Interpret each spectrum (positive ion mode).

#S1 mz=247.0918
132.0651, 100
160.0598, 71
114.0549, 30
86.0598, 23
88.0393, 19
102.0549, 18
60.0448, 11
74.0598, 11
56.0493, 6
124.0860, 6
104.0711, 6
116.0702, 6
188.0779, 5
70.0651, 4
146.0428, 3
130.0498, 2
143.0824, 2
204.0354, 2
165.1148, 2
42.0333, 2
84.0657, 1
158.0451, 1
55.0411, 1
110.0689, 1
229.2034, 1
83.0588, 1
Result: Assigned ions: 160.0598 C6H10NO4+, 132.0651 C5H10NO3+, 114.0549 C5H8NO2+, 102.0549 C4H8NO2+, 88.0393 C3H6NO2+, 86.0598 C4H8NO+. The ion is C9H15N2O6+. Likely class: Carboxylic acids and derivatives. Estimated probability 1.00. Eluted at 63.2 min.
Candidates, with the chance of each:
  O=C(O)CN(CO)CCN(CC(=O)O)CC(=O)O as [M+H-H2O]+, p=0.17
  C=[N+](CCN(CC(=O)O)CC(=O)O)CC(=O)O as [M]+, p=0.06
  something else, p=0.77

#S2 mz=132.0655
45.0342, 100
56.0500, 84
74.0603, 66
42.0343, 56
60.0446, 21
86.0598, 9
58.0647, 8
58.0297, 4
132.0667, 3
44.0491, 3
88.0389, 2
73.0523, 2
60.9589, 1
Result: Peaks explained: 74.0603 C3H8NO+, 56.0500 C3H6N+, 45.0342 C2H5O+, 42.0343 C2H4N+. Likely formula C5H9NO3 ([M+H]+, ion C5H10NO3+). Estimated probability 0.91. Eluted at 63.3 min.
Candidates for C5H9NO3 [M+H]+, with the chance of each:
  3-(2-hydroxyethyl)-1,3-oxazolidin-5-one, O=C1CN(CCO)CO1, p=0.06
  2-(1,3-oxazolidin-3-yl)acetic acid, O=C(O)CN1CCOC1, p=0.06
  something else, p=0.88

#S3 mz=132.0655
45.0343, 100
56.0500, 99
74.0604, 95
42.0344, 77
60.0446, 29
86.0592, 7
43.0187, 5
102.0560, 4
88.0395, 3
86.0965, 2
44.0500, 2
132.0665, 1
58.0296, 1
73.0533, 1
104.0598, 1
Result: Fragments: 74.0604 C3H8NO+, 56.0500 C3H6N+, 45.0343 C2H5O+, 42.0344 C2H4N+. Likely formula C5H9NO3 ([M+H]+, ion C5H10NO3+). Estimated probability 0.91. Eluted at 63.4 min.
Candidates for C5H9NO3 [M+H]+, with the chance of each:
  3-(2-hydroxyethyl)-1,3-oxazolidin-5-one, O=C1CN(CCO)CO1, p=0.06
  2-(1,3-oxazolidin-3-yl)acetic acid, O=C(O)CN1CCOC1, p=0.06
  something else, p=0.88

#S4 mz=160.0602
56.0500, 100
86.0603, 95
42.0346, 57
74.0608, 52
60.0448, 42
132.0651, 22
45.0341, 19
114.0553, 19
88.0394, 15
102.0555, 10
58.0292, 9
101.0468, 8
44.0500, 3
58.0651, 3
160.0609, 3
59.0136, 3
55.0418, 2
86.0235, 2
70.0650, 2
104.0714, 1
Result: Likely formula C6H9NO4 ([M+H]+, ion C6H10NO4+). Likely class: Carboxylic acids and derivatives. Estimated probability 0.96. Eluted at 63.5 min.
Candidates, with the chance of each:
  2-(2-oxomorpholin-4-yl)acetic acid, O=C(O)CN1CCOC(=O)C1 as [M+H]+, p=0.24
  N-(2-hydroxyethyl)iminodiacetic acid, O=C(O)CN(CCO)CC(=O)O as [M+H-H2O]+, p=0.23
  4-(2-hydroxyethyl)morpholine-2,5-dione, O=C1CN(CCO)C(=O)CO1 as [M+H]+, p=0.07
  something else, p=0.46

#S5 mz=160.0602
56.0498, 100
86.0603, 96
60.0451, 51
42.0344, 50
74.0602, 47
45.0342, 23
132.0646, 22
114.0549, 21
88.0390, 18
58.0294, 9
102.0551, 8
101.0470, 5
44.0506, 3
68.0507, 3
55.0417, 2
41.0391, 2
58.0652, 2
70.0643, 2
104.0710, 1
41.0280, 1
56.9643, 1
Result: Fragment formulas: 86.0603 C4H8NO+, 56.0498 C3H6N+. Likely formula C6H9NO4 ([M+H]+, ion C6H10NO4+). Likely class: Carboxylic acids and derivatives. Estimated probability 0.96. Eluted at 63.6 min.
Candidates, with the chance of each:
  2-(2-oxomorpholin-4-yl)acetic acid, O=C(O)CN1CCOC(=O)C1 as [M+H]+, p=0.24
  N-(2-hydroxyethyl)iminodiacetic acid, O=C(O)CN(CCO)CC(=O)O as [M+H-H2O]+, p=0.23
  4-(2-hydroxyethyl)morpholine-2,5-dione, O=C1CN(CCO)C(=O)CO1 as [M+H]+, p=0.07
  something else, p=0.46

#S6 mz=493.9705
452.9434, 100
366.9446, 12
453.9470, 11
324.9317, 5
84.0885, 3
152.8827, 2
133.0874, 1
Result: Unassigned. Eluted at 63.6 min.

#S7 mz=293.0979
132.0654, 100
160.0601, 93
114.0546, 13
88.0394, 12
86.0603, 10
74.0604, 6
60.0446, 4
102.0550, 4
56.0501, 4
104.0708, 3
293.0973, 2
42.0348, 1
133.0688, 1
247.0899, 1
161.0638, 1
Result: Fragment formulas: 160.0601 C6H10NO4+, 132.0654 C5H10NO3+, 114.0546 C5H8NO2+, 88.0394 C3H6NO2+. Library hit: EDTA; C10H16N2O8; [M+H]+; O=C(O)CN(CCN(CC(=O)O)CC(=O)O)CC(=O)O. Stereochemistry is not determined. Class: Organic acids and derivatives > Carboxylic acids and derivatives. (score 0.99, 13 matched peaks). Eluted at 63.7 min.

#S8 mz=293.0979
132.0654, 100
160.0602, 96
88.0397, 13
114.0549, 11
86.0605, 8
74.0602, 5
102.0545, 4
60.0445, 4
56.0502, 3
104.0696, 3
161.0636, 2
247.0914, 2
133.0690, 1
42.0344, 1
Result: Peaks explained: 160.0602 C6H10NO4+, 132.0654 C5H10NO3+. Putatively EDTA (C10H16N2O8, [M+H]+): O=C(O)CN(CCN(CC(=O)O)CC(=O)O)CC(=O)O. Compound class: Organic acids and derivatives / Carboxylic acids and derivatives. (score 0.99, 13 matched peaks). Eluted at 63.7 min.

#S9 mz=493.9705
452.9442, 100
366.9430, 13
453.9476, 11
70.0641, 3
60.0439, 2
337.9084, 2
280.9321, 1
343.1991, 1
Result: Unknown. Eluted at 63.7 min.

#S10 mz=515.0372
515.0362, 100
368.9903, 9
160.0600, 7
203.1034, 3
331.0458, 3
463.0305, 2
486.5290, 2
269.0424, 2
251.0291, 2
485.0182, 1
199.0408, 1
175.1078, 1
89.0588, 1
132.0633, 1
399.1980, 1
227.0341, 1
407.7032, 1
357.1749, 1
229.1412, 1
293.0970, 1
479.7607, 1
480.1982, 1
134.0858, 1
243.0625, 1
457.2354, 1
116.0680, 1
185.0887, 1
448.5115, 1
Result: Unknown. Eluted at 63.8 min.

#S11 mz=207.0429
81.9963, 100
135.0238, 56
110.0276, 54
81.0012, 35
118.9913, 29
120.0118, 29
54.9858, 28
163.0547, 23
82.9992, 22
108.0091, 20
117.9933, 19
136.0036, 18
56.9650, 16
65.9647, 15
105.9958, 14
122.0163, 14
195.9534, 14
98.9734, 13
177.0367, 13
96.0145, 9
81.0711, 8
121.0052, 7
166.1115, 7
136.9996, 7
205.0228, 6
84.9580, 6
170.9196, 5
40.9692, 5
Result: Unassigned. Eluted at 63.8 min.

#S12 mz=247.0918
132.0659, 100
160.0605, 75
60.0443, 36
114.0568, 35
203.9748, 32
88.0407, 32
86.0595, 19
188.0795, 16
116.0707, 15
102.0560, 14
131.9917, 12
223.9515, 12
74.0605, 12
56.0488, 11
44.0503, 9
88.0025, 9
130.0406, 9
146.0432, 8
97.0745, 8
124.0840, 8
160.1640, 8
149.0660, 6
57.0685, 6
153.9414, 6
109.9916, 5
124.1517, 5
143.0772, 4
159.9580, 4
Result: Assigned ions: 160.0605 C6H10NO4+, 132.0659 C5H10NO3+, 131.9917 C3H2NO5+, 116.0707 C5H10NO2+, 86.0595 C4H8NO+, 60.0443 C2H6NO+. The ion is C9H15N2O6+. Likely class: Carboxylic acids and derivatives. Estimated probability 1.00. Eluted at 63.8 min.
Candidates, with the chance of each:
  O=C(O)CN(CO)CCN(CC(=O)O)CC(=O)O as [M+H-H2O]+, p=0.17
  C=[N+](CCN(CC(=O)O)CC(=O)O)CC(=O)O as [M]+, p=0.06
  something else, p=0.77

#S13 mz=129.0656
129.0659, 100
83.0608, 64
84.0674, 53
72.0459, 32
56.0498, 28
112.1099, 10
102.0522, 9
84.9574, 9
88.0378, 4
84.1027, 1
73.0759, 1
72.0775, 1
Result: Assigned ions: 83.0608 C4H7N2+, 56.0498 C3H6N+. Likely formula C5H8N2O2 ([M+H]+, ion C5H9N2O2+). Likely class: Carboxylic acids and derivatives. Estimated probability 0.92. Eluted at 63.9 min.
Candidates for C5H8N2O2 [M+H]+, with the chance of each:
  2-(4,5-dihydroimidazol-1-yl)acetic acid, O=C(O)CN1C=NCC1 (in silico), p=0.13
  1,2,3,6-tetrahydropyrazine-5-carboxylic acid, O=C(O)C1=NCCNC1, p=0.05
  3-methyl-4,5-dihydroimidazole-4-carboxylic acid, CN1C=NCC1C(=O)O, p=0.04
  1-methyl-4,5-dihydroimidazole-4-carboxylic acid, CN1C=NC(C(=O)O)C1, p=0.04
  something else, p=0.74

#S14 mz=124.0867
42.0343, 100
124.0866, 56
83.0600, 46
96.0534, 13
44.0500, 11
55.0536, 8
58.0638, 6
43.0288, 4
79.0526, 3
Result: Fragments: 83.0600 C4H7N2+, 55.0536 C4H7+, 44.0500 C2H6N+, 42.0343 C2H4N+. The ion is C6H10N3+. Estimated probability 1.00. Eluted at 64.1 min.

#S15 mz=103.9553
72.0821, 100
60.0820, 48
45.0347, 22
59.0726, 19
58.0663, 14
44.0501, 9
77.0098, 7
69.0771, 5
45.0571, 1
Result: Unknown. Eluted at 64.3 min.

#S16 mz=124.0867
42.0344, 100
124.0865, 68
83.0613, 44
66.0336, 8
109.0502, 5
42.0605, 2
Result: Peaks explained: 83.0613 C4H7N2+, 66.0336 C4H4N+, 42.0344 C2H4N+. The ion is C6H10N3+. Estimated probability 0.98. Eluted at 64.6 min.

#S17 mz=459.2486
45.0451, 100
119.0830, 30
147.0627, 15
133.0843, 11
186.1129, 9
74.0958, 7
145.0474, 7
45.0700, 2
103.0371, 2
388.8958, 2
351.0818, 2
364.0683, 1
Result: No annotation. Eluted at 65.0 min.

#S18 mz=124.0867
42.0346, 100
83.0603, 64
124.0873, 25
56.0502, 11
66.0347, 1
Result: The ion is C6H10N3+. Estimated probability 0.98. Eluted at 65.7 min.

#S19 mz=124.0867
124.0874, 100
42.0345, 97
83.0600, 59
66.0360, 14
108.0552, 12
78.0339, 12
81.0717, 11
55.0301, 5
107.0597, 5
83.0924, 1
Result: Fragment formulas: 108.0552 C5H6N3+, 83.0600 C4H7N2+, 42.0345 C2H4N+. The ion is C6H10N3+. Estimated probability 0.98. Eluted at 65.7 min.

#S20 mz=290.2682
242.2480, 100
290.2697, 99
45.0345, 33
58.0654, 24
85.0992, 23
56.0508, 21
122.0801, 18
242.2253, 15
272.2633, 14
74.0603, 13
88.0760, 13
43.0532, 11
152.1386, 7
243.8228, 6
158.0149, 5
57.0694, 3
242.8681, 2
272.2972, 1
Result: Main product ions: 242.2480 C15H32NO+, 122.0801 C4H12NO3+, 88.0760 C4H10NO+, 74.0603 C3H8NO+, 58.0654 C3H8N+, 45.0345 C2H5O+. The ion is C16H36NO3+. Likely class: Organonitrogen compounds. Estimated probability 0.98. Eluted at 65.8 min.
Candidates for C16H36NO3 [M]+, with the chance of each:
  dodecyl-hydroxy-bis(2-hydroxyethyl)azanium, CCCCCCCCCCCC[N+](O)(CCO)CCO, p=0.30
  CCCCCCCCCCCC[N+](CO)(CO)CCO (in silico), p=0.05
  something else, p=0.65

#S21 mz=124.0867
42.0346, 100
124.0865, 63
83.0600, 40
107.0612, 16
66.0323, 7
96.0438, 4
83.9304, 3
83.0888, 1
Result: Fragment formulas: 107.0612 C6H7N2+, 83.0600 C4H7N2+, 42.0346 C2H4N+. The ion is C6H10N3+. Estimated probability 1.00. Eluted at 66.2 min.

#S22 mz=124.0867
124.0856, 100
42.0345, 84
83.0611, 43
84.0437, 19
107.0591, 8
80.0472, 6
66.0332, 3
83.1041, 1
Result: Fragments: 83.0611 C4H7N2+, 42.0345 C2H4N+. The ion is C6H10N3+. Estimated probability 0.98. Eluted at 66.8 min.

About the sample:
Source: Homo sapiens
Instrument: 6545 Q-TOF LC/MS
Sample metadata: dose: 20 uL injection
Title: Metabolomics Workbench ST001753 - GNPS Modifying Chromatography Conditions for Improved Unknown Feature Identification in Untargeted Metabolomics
Tags: GNPS
